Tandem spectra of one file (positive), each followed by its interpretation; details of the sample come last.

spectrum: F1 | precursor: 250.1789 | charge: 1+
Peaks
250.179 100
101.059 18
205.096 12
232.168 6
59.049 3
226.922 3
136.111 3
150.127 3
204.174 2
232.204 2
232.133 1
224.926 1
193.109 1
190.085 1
Ion C15H24NO2+, likely [M+H]+ of C15H23NO2; structure open. (p = 0.92). Observed at 5.0 min.
Peak assignments: 59.049: C3H7O+; 101.059: C5H9O2+; 136.111: C9H14N+; 150.127: C10H16N+; 204.174: C14H22N+ (CH2O2 lost); 232.168: C15H22NO+ (H2O lost); 250.179: precursor

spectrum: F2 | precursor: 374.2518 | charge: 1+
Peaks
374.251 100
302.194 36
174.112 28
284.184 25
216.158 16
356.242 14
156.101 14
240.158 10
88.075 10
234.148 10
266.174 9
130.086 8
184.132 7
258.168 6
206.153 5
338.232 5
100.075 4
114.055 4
Ion C19H36NO6+, likely [M+H]+ of C19H35NO6; structure open. (p = 0.76). Observed at 4.9 min.
Peak assignments: 88.075: C4H10NO+; 100.075: C5H10NO+; 114.055: C5H8NO2+; 130.086: C6H12NO2+; 156.101: C8H14NO2+; 174.112: C8H16NO3+; 184.132: C10H18NO2+; 216.158: C11H22NO3+; 240.158: C13H22NO3+; 258.168: C13H24NO4+; 284.184: C15H26NO4+ (C4H10O2 lost); 302.194: C15H28NO5+ (C4H8O lost); 374.251: precursor

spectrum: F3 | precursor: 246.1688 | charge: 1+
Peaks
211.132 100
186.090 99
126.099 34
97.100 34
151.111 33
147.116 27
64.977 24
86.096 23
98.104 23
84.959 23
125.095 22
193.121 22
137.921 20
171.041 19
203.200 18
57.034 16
The ion is C12H24NO4+. (p = 0.93). Observed at 5.3 min.
Peak assignments: 57.034: C3H5O+; 97.100: C7H13+; 125.095: C8H13O+; 147.116: C11H15+ (CH9NO4 lost); 151.111: C10H15O+ (C2H9NO3 lost); 193.121: C12H17O2+ (2 H2O + NH3 lost); 211.132: C12H19O3+ (H2O + NH3 lost)

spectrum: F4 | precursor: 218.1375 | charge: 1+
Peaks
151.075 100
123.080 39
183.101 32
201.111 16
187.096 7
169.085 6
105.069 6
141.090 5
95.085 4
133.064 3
The ion is C10H20NO4+. (p = 1.00). Observed at 5.3 min.
Peak assignments: 105.069: C8H9+; 123.080: C8H11O+ (C2H9NO3 lost); 141.090: C8H13O2+ (C2H7NO2 lost); 151.075: C9H11O2+ (CH9NO2 lost); 169.085: C9H13O3+ (CH7NO lost); 183.101: C10H15O3+ (H2O + NH3 lost); 187.096: C9H15O4+ (CH5N lost); 201.111: C10H17O4+ (NH3 lost)

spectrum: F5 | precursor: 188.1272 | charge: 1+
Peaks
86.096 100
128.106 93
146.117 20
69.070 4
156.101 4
Ion C9H18NO3+, likely [M+H]+ of C9H17NO3; structure open. (p = 0.95). Observed at 4.9 min.
Peak assignments: 69.070: C5H9+; 86.096: C5H12N+; 128.106: C7H14NO+ (C2H4O2 lost); 146.117: C7H16NO2+ (C2H2O lost); 156.101: C8H14NO2+ (CH4O lost)

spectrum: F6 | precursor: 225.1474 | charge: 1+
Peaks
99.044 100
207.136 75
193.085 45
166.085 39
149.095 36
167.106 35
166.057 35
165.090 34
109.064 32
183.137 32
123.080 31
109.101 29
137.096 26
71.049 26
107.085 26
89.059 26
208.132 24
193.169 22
Ion C13H21O3+, likely [M+H]+ of C13H20O3; structure open. (p = 0.96). Observed at 5.1 min.
Peak assignments: 71.049: C4H7O+; 99.044: C5H7O2+; 107.085: C8H11+; 109.064: C7H9O+; 109.101: C8H13+; 123.080: C8H11O+; 137.096: C9H13O+ (C4H8O2 lost); 149.095: C10H13O+ (C3H8O2 lost); 165.090: C10H13O2+ (C3H8O lost); 167.106: C10H15O2+ (C3H6O lost); 183.137: C11H19O2+ (C2H2O lost); 207.136: C13H19O2+ (H2O lost)

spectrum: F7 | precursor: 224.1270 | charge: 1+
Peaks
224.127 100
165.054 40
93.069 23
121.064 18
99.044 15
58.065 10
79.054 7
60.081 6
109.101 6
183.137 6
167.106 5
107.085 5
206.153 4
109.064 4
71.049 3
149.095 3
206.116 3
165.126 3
The ion is C12H18NO3+. (p = 1.00). Observed at 5.0 min.
Peak assignments: 58.065: C3H8N+; 60.081: C3H10N+; 71.049: C4H7O+; 79.054: C6H7+; 93.069: C7H9+; 99.044: C5H7O2+; 107.085: C8H11+; 109.064: C7H9O+; 109.101: C8H13+; 121.064: C8H9O+; 149.095: C10H13O+ (C2H5NO2 lost); 165.054: C9H9O3+ (C3H9N lost); 165.126: C11H17O+ (CHNO2 lost); 167.106: C10H15O2+ (C2H3NO lost); 206.116: C12H16NO2+ (H2O lost); 224.127: precursor

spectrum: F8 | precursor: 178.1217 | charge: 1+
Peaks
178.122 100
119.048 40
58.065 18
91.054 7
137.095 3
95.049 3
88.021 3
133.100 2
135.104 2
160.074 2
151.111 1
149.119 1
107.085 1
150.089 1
The ion is C11H16NO+. (p = 1.00). Observed at 4.9 min.
Ranked candidates for C11H16NO [M]+: (3-formylphenyl)methyl-trimethylazanium, C[N+](C)(C)Cc1cccc(C=O)c1 0.17; (2-formylphenyl)methyl-trimethylazanium, C[N+](C)(C)Cc1ccccc1C=O 0.17; trimethyl(phenacyl)azanium, C[N+](C)(C)CC(=O)c1ccccc1 0.16; (4-formylphenyl)methyl-trimethylazanium, C[N+](C)(C)Cc1ccc(C=O)cc1 0.04; other 0.46
Peak assignments: 58.065: C3H8N+; 91.054: C7H7+ (C4H9NO lost); 95.049: C6H7O+ (C5H9N lost); 119.048: C8H7O+ (C3H9N lost); 133.100: C10H13+ (CH3NO lost); 137.095: C9H13O+ (C2H3N lost); 178.122: precursor

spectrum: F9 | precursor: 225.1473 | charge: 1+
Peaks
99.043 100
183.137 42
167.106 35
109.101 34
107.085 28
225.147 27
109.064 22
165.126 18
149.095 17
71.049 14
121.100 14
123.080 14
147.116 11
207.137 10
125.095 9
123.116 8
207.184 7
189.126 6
The ion is C13H21O3+. (p = 1.00). Observed at 5.0 min.
Peak assignments: 71.049: C4H7O+; 99.043: C5H7O2+; 107.085: C8H11+; 109.064: C7H9O+; 109.101: C8H13+; 121.100: C9H13+; 123.080: C8H11O+; 123.116: C9H15+; 125.095: C8H13O+; 147.116: C11H15+ (C2H6O3 lost); 149.095: C10H13O+ (C3H8O2 lost); 165.126: C11H17O+ (C2H4O2 lost); 167.106: C10H15O2+ (C3H6O lost); 183.137: C11H19O2+ (C2H2O lost); 189.126: C13H17O+ (2 H2O lost); 207.137: C13H19O2+ (H2O lost); 225.147: precursor

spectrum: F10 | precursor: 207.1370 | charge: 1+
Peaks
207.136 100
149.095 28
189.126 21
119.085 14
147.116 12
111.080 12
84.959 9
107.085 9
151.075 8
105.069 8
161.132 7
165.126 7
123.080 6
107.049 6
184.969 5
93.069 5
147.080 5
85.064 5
The ion is C13H19O2+. (p = 1.00). Observed at 4.9 min.
Peak assignments: 85.064: C5H9O+; 93.069: C7H9+; 105.069: C8H9+; 107.049: C7H7O+; 107.085: C8H11+; 111.080: C7H11O+ (C6H8O lost); 119.085: C9H11+ (C4H8O2 lost); 123.080: C8H11O+ (C5H8O lost); 147.080: C10H11O+ (C3H8O lost); 147.116: C11H15+ (C2H4O2 lost); 149.095: C10H13O+ (C3H6O lost); 151.075: C9H11O2+ (C4H8 lost); 161.132: C12H17+ (CH2O2 lost); 165.126: C11H17O+ (C2H2O lost); 189.126: C13H17O+ (H2O lost); 207.136: precursor

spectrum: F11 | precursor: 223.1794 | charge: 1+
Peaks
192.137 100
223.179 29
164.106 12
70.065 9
Ion C13H23N2O+, likely [M+H]+ of C13H22N2O; structure open. (p = 0.97). Observed at 4.9 min.
Peak assignments: 70.065: C4H8N+; 164.106: C10H14NO+ (C3H9N lost); 192.137: C12H18NO+ (CH5N lost); 223.179: precursor

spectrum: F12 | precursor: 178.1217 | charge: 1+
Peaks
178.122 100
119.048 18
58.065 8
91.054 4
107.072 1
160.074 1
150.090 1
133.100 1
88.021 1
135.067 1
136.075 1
The ion is C11H16NO+. (p = 1.00). Observed at 5.2 min.
Ranked candidates for C11H16NO [M]+: (3-formylphenyl)methyl-trimethylazanium, C[N+](C)(C)Cc1cccc(C=O)c1 0.17; (2-formylphenyl)methyl-trimethylazanium, C[N+](C)(C)Cc1ccccc1C=O 0.17; trimethyl(phenacyl)azanium, C[N+](C)(C)CC(=O)c1ccccc1 0.16; (4-formylphenyl)methyl-trimethylazanium, C[N+](C)(C)Cc1ccc(C=O)cc1 0.04; other 0.46
Peak assignments: 58.065: C3H8N+; 91.054: C7H7+ (C4H9NO lost); 119.048: C8H7O+ (C3H9N lost); 133.100: C10H13+ (CH3NO lost); 136.075: C8H10NO+ (C3H6 lost); 150.090: C9H12NO+ (C2H4 lost); 178.122: precursor

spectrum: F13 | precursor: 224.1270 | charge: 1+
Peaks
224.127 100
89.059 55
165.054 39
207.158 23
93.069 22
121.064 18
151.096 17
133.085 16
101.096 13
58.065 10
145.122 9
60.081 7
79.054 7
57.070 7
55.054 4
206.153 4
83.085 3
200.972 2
The ion is C12H18NO3+. (p = 0.94). Observed at 5.1 min.
Peak assignments: 55.054: C4H7+; 57.070: C4H9+; 58.065: C3H8N+; 60.081: C3H10N+; 79.054: C6H7+; 83.085: C6H11+; 93.069: C7H9+; 101.096: C6H13O+; 121.064: C8H9O+; 165.054: C9H9O3+ (C3H9N lost); 224.127: precursor

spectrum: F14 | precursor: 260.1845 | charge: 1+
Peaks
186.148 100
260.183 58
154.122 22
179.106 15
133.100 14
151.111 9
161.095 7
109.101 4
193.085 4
The ion is C13H26NO4+. (p = 0.99). Observed at 5.1 min.
Peak assignments: 109.101: C8H13+; 133.100: C10H13+; 151.111: C10H15O+; 154.122: C9H16NO+; 161.095: C11H13O+ (C2H13NO3 lost); 179.106: C11H15O2+ (C2H11NO2 lost); 186.148: C10H20NO2+ (C3H6O2 lost); 260.183: precursor

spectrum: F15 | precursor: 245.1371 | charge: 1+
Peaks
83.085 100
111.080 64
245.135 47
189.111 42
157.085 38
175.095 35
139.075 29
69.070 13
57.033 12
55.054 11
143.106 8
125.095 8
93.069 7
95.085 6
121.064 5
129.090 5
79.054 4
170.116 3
Ion C12H21O5+, likely [M+H]+ of C12H20O5; structure open. (p = 0.84). Observed at 5.2 min.
Peak assignments: 55.054: C4H7+; 57.033: C3H5O+; 69.070: C5H9+; 83.085: C6H11+; 93.069: C7H9+; 95.085: C7H11+; 111.080: C7H11O+; 121.064: C8H9O+; 125.095: C8H13O+; 129.090: C7H13O2+; 139.075: C8H11O2+; 143.106: C8H15O2+; 157.085: C8H13O3+ (C4H8O2 lost); 175.095: C8H15O4+ (C4H6O lost); 189.111: C9H17O4+ (C3H4O lost); 245.135: precursor

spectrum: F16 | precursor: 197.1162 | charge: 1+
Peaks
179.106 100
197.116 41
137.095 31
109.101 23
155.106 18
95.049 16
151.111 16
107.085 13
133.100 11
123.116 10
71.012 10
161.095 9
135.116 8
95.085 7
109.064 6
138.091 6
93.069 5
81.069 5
Ion C11H17O3+, likely [M+H]+ of C11H16O3; structure open. (p = 0.74). Observed at 4.9 min.
Ranked candidates for C11H16O3 [M+H]+: Loliolide, CC1(C)CC(O)CC2(C)OC(=O)C=C12 0.28; other 0.72
Peak assignments: 71.012: C3H3O2+; 81.069: C6H9+; 93.069: C7H9+; 95.049: C6H7O+; 95.085: C7H11+; 107.085: C8H11+ (C3H6O3 lost); 109.064: C7H9O+ (C4H8O2 lost); 109.101: C8H13+ (C3H4O3 lost); 123.116: C9H15+ (C2H2O3 lost); 133.100: C10H13+ (CH2O2 + H2O lost); 135.116: C10H15+ (CH2O3 lost); 137.095: C9H13O+ (C2H4O2 lost); 151.111: C10H15O+ (CH2O2 lost); 155.106: C9H15O2+ (C2H2O lost); 161.095: C11H13O+ (2 H2O lost); 179.106: C11H15O2+ (H2O lost); 197.116: precursor

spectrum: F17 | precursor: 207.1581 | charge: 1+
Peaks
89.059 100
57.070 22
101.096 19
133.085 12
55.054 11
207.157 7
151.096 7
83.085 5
The ion is C10H23O4+. Likely class: Organooxygen compounds. (p = 1.00). Observed at 5.1 min.
Peak assignments: 55.054: C4H7+; 57.070: C4H9+; 83.085: C6H11+; 89.059: C4H9O2+; 101.096: C6H13O+; 133.085: C6H13O3+ (C4H10O lost); 151.096: C6H15O4+ (C4H8 lost); 207.157: precursor

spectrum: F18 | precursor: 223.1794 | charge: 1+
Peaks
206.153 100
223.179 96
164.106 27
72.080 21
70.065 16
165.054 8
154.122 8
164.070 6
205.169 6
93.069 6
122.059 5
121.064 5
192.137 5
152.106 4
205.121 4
Ion C13H23N2O+, likely [M+H]+ of C13H22N2O; structure open. (p = 0.97). Observed at 5.2 min.
Peak assignments: 70.065: C4H8N+; 72.080: C4H10N+; 93.069: C7H9+; 121.064: C8H9O+; 122.059: C7H8NO+; 154.122: C9H16NO+ (C4H7N lost); 164.106: C10H14NO+ (C3H9N lost); 192.137: C12H18NO+ (CH5N lost); 205.169: C13H21N2+ (H2O lost); 206.153: C13H20NO+ (NH3 lost); 223.179: precursor

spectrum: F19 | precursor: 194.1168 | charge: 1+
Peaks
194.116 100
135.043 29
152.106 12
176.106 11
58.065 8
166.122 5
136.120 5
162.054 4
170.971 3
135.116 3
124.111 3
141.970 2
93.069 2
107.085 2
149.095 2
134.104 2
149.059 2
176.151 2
The ion is C11H16NO2+. (p = 0.95). Observed at 5.2 min.
Peak assignments: 58.065: C3H8N+; 93.069: C7H9+; 107.085: C8H11+ (C3H5NO2 lost); 124.111: C8H14N+ (C3H2O2 lost); 135.043: C8H7O2+ (C3H9N lost); 135.116: C10H15+ (CHNO2 lost); 149.059: C9H9O2+ (C2H7N lost); 149.095: C10H13O+ (CH3NO lost); 152.106: C9H14NO+ (C2H2O lost); 166.122: C10H16NO+ (CO lost); 176.106: C11H14NO+ (H2O lost); 194.116: precursor

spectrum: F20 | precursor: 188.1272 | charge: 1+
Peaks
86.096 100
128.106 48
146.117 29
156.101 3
The ion is C9H18NO3+. Likely class: Carboxylic acids and derivatives. (p = 1.00). Observed at 5.0 min.
Peak assignments: 86.096: C5H12N+; 128.106: C7H14NO+ (C2H4O2 lost); 146.117: C7H16NO2+ (C2H2O lost)

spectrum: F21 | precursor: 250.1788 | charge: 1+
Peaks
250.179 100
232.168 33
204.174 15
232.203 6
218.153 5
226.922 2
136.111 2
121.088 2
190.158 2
Ion C15H24NO2+, likely [M+H]+ of C15H23NO2; structure open. (p = 0.96). Observed at 5.2 min.
Ranked candidates for C15H23NO2 [M+H]+: 10-pyridin-3-yldecanoic acid, O=C(O)CCCCCCCCCc1cccnc1 0.08; 10-pyridin-2-yldecanoic acid, O=C(O)CCCCCCCCCc1ccccn1 0.04; other 0.88
Peak assignments: 136.111: C9H14N+; 190.158: C13H20N+ (C2H4O2 lost); 204.174: C14H22N+ (CH2O2 lost); 218.153: C14H20NO+ (CH4O lost); 232.168: C15H22NO+ (H2O lost); 250.179: precursor

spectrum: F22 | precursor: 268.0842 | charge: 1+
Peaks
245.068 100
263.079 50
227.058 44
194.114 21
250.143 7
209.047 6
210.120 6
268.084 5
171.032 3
Unassigned. Observed at 4.9 min.

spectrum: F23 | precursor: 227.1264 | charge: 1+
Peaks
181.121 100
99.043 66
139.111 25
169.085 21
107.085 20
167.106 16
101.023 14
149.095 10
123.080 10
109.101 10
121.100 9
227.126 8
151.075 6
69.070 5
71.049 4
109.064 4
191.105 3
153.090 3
The ion is C12H19O4+. (p = 1.00). Observed at 5.2 min.
Peak assignments: 69.070: C5H9+; 71.049: C4H7O+; 99.043: C5H7O2+; 101.023: C4H5O3+; 107.085: C8H11+; 109.101: C8H13+; 121.100: C9H13+; 123.080: C8H11O+; 139.111: C9H15O+ (C3H4O3 lost); 149.095: C10H13O+ (C2H6O3 lost); 151.075: C9H11O2+ (C3H8O2 lost); 167.106: C10H15O2+ (C2H4O2 lost); 169.085: C9H13O3+ (C3H6O lost); 181.121: C11H17O2+ (CH2O2 lost); 227.126: precursor

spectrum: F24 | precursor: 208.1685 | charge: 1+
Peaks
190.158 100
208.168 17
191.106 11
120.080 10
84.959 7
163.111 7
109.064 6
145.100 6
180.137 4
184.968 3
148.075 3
Ion C13H22NO+, likely [M+H]+ of C13H21NO; structure open. (p = 0.99). Observed at 5.2 min.
Ranked candidates for C13H21NO [M+H]+: 2-(pentan-2-ylamino)-1-phenylethanol, CCCC(C)NCC(O)c1ccccc1 0.06; 2-(pentylamino)-1-phenylethanol, CCCCCNCC(O)c1ccccc1 0.03; 2-(3-methylbutylamino)-1-phenylethanol, CC(C)CCNCC(O)c1ccccc1 0.03; other 0.88
Peak assignments: 109.064: C7H9O+ (C6H13N lost); 120.080: C8H10N+ (C5H12O lost); 145.100: C11H13+ (C2H9NO lost); 163.111: C11H15O+ (C2H7N lost); 180.137: C11H18NO+ (C2H4 lost); 190.158: C13H20N+ (H2O lost); 208.168: precursor

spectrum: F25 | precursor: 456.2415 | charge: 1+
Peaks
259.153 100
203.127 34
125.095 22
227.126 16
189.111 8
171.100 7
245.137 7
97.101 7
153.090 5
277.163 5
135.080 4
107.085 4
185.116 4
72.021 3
Ion C19H38NO11+, likely [M+NH4]+ of C19H34O11; structure open. Likely class: Glycerolipids. (p = 1.00). Observed at 5.3 min.
Peak assignments: 97.101: C7H13+; 107.085: C8H11+; 125.095: C8H13O+; 135.080: C9H11O+; 153.090: C9H13O2+; 171.100: C9H15O3+; 189.111: C9H17O4+; 203.127: C10H19O4+; 227.126: C12H19O4+; 245.137: C12H21O5+; 259.153: C13H23O5+; 277.163: C13H25O6+

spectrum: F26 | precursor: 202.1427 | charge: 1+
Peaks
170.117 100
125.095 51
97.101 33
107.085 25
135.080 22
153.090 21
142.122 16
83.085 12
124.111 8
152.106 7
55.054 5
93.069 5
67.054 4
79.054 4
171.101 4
The ion is C10H20NO3+. (p = 1.00). Observed at 5.2 min.
Peak assignments: 55.054: C4H7+; 67.054: C5H7+; 79.054: C6H7+; 83.085: C6H11+; 93.069: C7H9+; 97.101: C7H13+; 107.085: C8H11+ (C2H9NO3 lost); 124.111: C8H14N+ (C2H6O3 lost); 125.095: C8H13O+ (C2H7NO2 lost); 135.080: C9H11O+ (CH9NO2 lost); 142.122: C8H16NO+ (C2H4O2 lost); 152.106: C9H14NO+ (CH6O2 lost); 153.090: C9H13O2+ (CH7NO lost); 170.117: C9H16NO2+ (CH4O lost)

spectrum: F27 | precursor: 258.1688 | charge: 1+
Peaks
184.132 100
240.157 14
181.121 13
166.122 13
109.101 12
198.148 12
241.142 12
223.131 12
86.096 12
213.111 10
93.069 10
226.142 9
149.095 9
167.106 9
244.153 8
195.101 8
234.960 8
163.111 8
Ion C13H24NO4+, likely [M+H]+ of C13H23NO4; structure open. (p = 0.70). Observed at 4.9 min.
Peak assignments: 86.096: C5H12N+; 93.069: C7H9+; 109.101: C8H13+; 149.095: C10H13O+; 163.111: C11H15O+ (C2H9NO3 lost); 166.122: C10H16NO+ (C3H8O3 lost); 167.106: C10H15O2+ (C3H9NO2 lost); 181.121: C11H17O2+ (C2H7NO2 lost); 184.132: C10H18NO2+ (C3H6O2 lost); 195.101: C11H15O3+ (C2H9NO lost); 198.148: C11H20NO2+ (C2H4O2 lost); 213.111: C11H17O4+ (C2H7N lost); 223.131: C13H19O3+ (H2O + NH3 lost); 226.142: C12H20NO3+ (CH4O lost); 240.157: C13H22NO3+ (H2O lost); 241.142: C13H21O4+ (NH3 lost); 244.153: C12H22NO4+ (CH2 lost)

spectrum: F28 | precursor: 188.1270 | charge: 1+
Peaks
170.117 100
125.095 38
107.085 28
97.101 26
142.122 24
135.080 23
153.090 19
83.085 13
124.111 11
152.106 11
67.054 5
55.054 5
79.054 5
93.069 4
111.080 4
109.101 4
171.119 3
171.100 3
Ion C9H18NO3+, likely [M+H]+ of C9H17NO3; structure open. Likely class: Fatty Acyls. (p = 0.98). Observed at 5.3 min.
Ranked candidates for C9H17NO3 [M+H]+: 9-amino-9-oxononanoic acid, NC(=O)CCCCCCCC(=O)O 0.33; 8-amino-7-oxononanoic acid, CC(N)C(=O)CCCCCC(=O)O 0.07; 8-amino-2-methyl-8-oxooctanoic acid, CC(CCCCCC(N)=O)C(=O)O 0.05; other 0.55
Peak assignments: 55.054: C4H7+; 67.054: C5H7+; 79.054: C6H7+; 83.085: C6H11+; 93.069: C7H9+ (C2H9NO3 lost); 97.101: C7H13+ (C2H5NO3 lost); 107.085: C8H11+ (CH7NO3 lost); 111.080: C7H11O+ (C2H7NO2 lost); 124.111: C8H14N+ (CH2O2 + H2O lost); 125.095: C8H13O+ (CH5NO2 lost); 135.080: C9H11O+ (2 H2O + NH3 lost); 142.122: C8H16NO+ (CH2O2 lost); 152.106: C9H14NO+ (2 H2O lost); 153.090: C9H13O2+ (H2O + NH3 lost); 170.117: C9H16NO2+ (H2O lost)

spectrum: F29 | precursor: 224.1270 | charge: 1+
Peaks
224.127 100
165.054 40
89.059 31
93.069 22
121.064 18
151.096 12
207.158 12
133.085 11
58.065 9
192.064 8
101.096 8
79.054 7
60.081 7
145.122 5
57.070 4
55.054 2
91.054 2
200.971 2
The ion is C12H18NO3+. (p = 0.99). Observed at 5.1 min.
Peak assignments: 55.054: C4H7+; 57.070: C4H9+; 58.065: C3H8N+; 60.081: C3H10N+; 79.054: C6H7+; 91.054: C7H7+; 93.069: C7H9+; 101.096: C6H13O+; 121.064: C8H9O+; 165.054: C9H9O3+ (C3H9N lost); 224.127: precursor

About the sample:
Listed for the study as a whole: environmental samples, Synechococcus
MS platform: Q Exactive Plus
Preparation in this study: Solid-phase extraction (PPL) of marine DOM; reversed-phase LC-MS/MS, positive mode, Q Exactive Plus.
Material: algal extract
Method: positive mode MS2, Q Exactive Plus
Data set: DOM Inter-Laboratory-LCMS-2021-Lab030
